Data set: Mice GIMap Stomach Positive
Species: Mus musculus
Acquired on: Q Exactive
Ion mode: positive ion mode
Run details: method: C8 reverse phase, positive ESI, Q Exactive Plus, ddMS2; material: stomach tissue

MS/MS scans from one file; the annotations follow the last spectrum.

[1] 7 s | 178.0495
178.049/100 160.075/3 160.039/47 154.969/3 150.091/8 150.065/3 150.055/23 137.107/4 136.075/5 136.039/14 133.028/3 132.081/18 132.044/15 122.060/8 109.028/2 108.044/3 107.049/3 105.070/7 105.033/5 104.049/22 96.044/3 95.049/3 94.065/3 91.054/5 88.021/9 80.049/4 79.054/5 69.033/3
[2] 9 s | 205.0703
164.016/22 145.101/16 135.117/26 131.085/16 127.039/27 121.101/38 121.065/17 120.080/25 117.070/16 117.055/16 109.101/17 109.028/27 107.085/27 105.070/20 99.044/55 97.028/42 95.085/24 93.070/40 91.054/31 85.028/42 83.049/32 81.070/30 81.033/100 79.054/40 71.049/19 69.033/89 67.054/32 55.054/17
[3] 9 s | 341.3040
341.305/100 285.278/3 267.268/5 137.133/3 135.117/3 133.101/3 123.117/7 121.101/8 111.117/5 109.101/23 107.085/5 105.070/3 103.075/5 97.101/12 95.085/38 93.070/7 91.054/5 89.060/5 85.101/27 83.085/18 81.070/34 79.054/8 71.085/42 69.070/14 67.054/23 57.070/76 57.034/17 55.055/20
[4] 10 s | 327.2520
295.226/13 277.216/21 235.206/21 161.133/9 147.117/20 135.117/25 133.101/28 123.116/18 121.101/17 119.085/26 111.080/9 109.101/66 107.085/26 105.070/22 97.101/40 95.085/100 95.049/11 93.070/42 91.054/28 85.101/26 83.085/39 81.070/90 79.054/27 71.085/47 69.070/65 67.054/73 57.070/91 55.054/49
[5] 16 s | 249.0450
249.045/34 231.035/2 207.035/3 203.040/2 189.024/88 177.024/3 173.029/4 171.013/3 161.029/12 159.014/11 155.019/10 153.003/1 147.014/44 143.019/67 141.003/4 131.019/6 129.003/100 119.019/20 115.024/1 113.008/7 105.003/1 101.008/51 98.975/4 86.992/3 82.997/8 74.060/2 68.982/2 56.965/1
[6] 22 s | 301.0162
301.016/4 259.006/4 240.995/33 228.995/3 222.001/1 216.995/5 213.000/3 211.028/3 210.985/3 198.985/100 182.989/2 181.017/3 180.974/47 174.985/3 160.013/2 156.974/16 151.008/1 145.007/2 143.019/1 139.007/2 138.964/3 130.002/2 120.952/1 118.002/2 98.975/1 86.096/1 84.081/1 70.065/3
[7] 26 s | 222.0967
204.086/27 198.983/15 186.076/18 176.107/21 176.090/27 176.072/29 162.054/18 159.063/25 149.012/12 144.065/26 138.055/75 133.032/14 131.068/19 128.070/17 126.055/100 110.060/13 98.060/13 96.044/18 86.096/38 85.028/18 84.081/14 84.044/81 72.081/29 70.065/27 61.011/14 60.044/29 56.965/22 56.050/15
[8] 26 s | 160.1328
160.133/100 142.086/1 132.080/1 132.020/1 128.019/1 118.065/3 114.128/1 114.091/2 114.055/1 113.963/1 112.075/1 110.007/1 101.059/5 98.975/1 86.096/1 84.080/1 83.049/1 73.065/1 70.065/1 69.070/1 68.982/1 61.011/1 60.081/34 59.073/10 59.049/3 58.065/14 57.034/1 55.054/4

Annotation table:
1 (178.0495): Ion formula C9H8NO3+; adduct and structure open. Estimated probability 0.99.
Peak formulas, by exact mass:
- m/z 178.049 C9H8NO3+ (precursor)
- m/z 160.039 C9H6NO2+ (loss of H2O)
- m/z 150.055 C8H8NO2+ (loss of CO)
- m/z 136.039 C7H6NO2+ (loss of C2H2O)
- m/z 133.028 C8H5O2+ (loss of CH3NO)
- m/z 132.044 C8H6NO+ (loss of CH2O2)
- m/z 122.060 C7H8NO+ (loss of C2O2)
- m/z 109.028 C6H5O2+ (loss of C3H3NO)
- m/z 108.044 C6H6NO+ (loss of C3H2O2)
- m/z 107.049 C7H7O+ (loss of C2HNO2)
- m/z 105.033 C7H5O+ (loss of C2H3NO2)
- m/z 104.049 C7H6N+ (loss of C2H2O3)
- m/z 96.044 C5H6NO+ (loss of C4H2O2)
- m/z 95.049 C6H7O+ (loss of C3HNO2)
- m/z 94.065 C6H8N+ (loss of C3O3)
- m/z 91.054 C7H7+ (loss of C2HNO3)
- m/z 80.049 C5H6N+ (loss of C4H2O3)
- m/z 79.054 C6H7+ (loss of C3HNO3)
- m/z 69.033 C4H5O+
2 (205.0703): Formula only (level 4): ion C8H13O6+; adduct uncertain.
Peak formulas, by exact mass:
- m/z 127.039 C6H7O3+ (loss of C2H6O3)
- m/z 117.055 C5H9O3+ (loss of C3H4O3)
- m/z 109.028 C6H5O2+ (loss of C2H8O4)
- m/z 99.044 C5H7O2+
- m/z 97.028 C5H5O2+
- m/z 93.070 C7H9+
- m/z 91.054 C7H7+
- m/z 85.028 C4H5O2+
- m/z 83.049 C5H7O+
- m/z 81.070 C6H9+
- m/z 81.033 C5H5O+
- m/z 79.054 C6H7+
- m/z 71.049 C4H7O+
- m/z 69.033 C4H5O+
- m/z 67.054 C5H7+
- m/z 55.054 C4H7+
3 (341.3040): Lipid MG 18:0 (C21H42O4, [M+H-H2O]+); chains and positions are not fixed. Estimated probability 0.91.
Peak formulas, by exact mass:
- m/z 341.305 C21H41O3+ (precursor)
- m/z 267.268 C18H35O+ (loss of C3H6O2)
- m/z 123.117 C9H15+
- m/z 121.101 C9H13+
- m/z 111.117 C8H15+
- m/z 109.101 C8H13+
- m/z 107.085 C8H11+
- m/z 103.075 C5H11O2+
- m/z 97.101 C7H13+
- m/z 95.085 C7H11+
- m/z 93.070 C7H9+
- m/z 91.054 C7H7+
- m/z 85.101 C6H13+
- m/z 83.085 C6H11+
- m/z 81.070 C6H9+
- m/z 79.054 C6H7+
- m/z 71.085 C5H11+
- m/z 69.070 C5H9+
- m/z 67.054 C5H7+
- m/z 57.070 C4H9+
- m/z 57.034 C3H5O+
- m/z 55.055 C4H7+
4 (327.2520): [M+H]+ of C19H34O4. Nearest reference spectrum Avocadyne Acetate, C#CCCCCCCCCCCCC(O)CC(O)COC(C)=O; the fit is partial, so an isomer is as likely. Chain isomers are possible.
Peak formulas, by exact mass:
- m/z 161.133 C12H17+
- m/z 147.117 C11H15+
- m/z 135.117 C10H15+
- m/z 133.101 C10H13+
- m/z 123.116 C9H15+
- m/z 121.101 C9H13+
- m/z 119.085 C9H11+
- m/z 111.080 C7H11O+
- m/z 109.101 C8H13+
- m/z 107.085 C8H11+
- m/z 105.070 C8H9+
- m/z 97.101 C7H13+
- m/z 95.085 C7H11+
- m/z 95.049 C6H7O+
- m/z 93.070 C7H9+
- m/z 91.054 C7H7+
- m/z 83.085 C6H11+
- m/z 81.070 C6H9+
- m/z 79.054 C6H7+
- m/z 69.070 C5H9+
- m/z 67.054 C5H7+
- m/z 57.070 C4H9+
- m/z 55.054 C4H7+
5 (249.0450): Not annotated.
6 (301.0162): Ion formula C15H9O5S+; adduct and structure open. May be an in-source fragment. Estimated probability 0.97.
Peak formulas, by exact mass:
- m/z 301.016 C15H9O5S+ (precursor)
- m/z 259.006 C13H7O4S+ (loss of C2H2O)
7 (222.0967): Ion formula C8H16NO6+; adduct and structure open.
Peak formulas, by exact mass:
- m/z 204.086 C8H14NO5+ (loss of H2O)
- m/z 186.076 C8H12NO4+ (loss of 2 H2O)
- m/z 144.065 C6H10NO3+ (loss of C2H6O3)
- m/z 138.055 C7H8NO2+ (loss of CH8O4)
- m/z 128.070 C6H10NO2+ (loss of C2H6O4)
- m/z 126.055 C6H8NO2+ (loss of C2H8O4)
- m/z 110.060 C6H8NO+
- m/z 98.060 C5H8NO+
- m/z 96.044 C5H6NO+
- m/z 86.096 C5H12N+
- m/z 85.028 C4H5O2+
- m/z 84.081 C5H10N+
- m/z 84.044 C4H6NO+
- m/z 72.081 C4H10N+
- m/z 70.065 C4H8N+
- m/z 60.044 C2H6NO+
- m/z 56.050 C3H6N+
Ranked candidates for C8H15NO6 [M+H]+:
- N-Acetyl-D-Mannosamine, CC(=O)NC(C=O)C(O)C(O)C(O)CO, p=0.36
- N-acetylglucosamine, CC(=O)NC1C(O)OC(CO)C(O)C1O, p=0.10
- CC(=O)NC(C(O)C=O)C(O)C(O)CO, p=0.04
- not listed, p=0.50
8 (160.1328): Ion formula C8H18NO2+; adduct and structure open.
Peak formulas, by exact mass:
- m/z 160.133 C8H18NO2+ (precursor)
- m/z 114.091 C6H12NO+ (loss of C2H6O)
- m/z 101.059 C5H9O2+ (loss of C3H9N)
- m/z 60.081 C3H10N+
- m/z 59.049 C3H7O+
- m/z 58.065 C3H8N+
- m/z 55.054 C4H7+
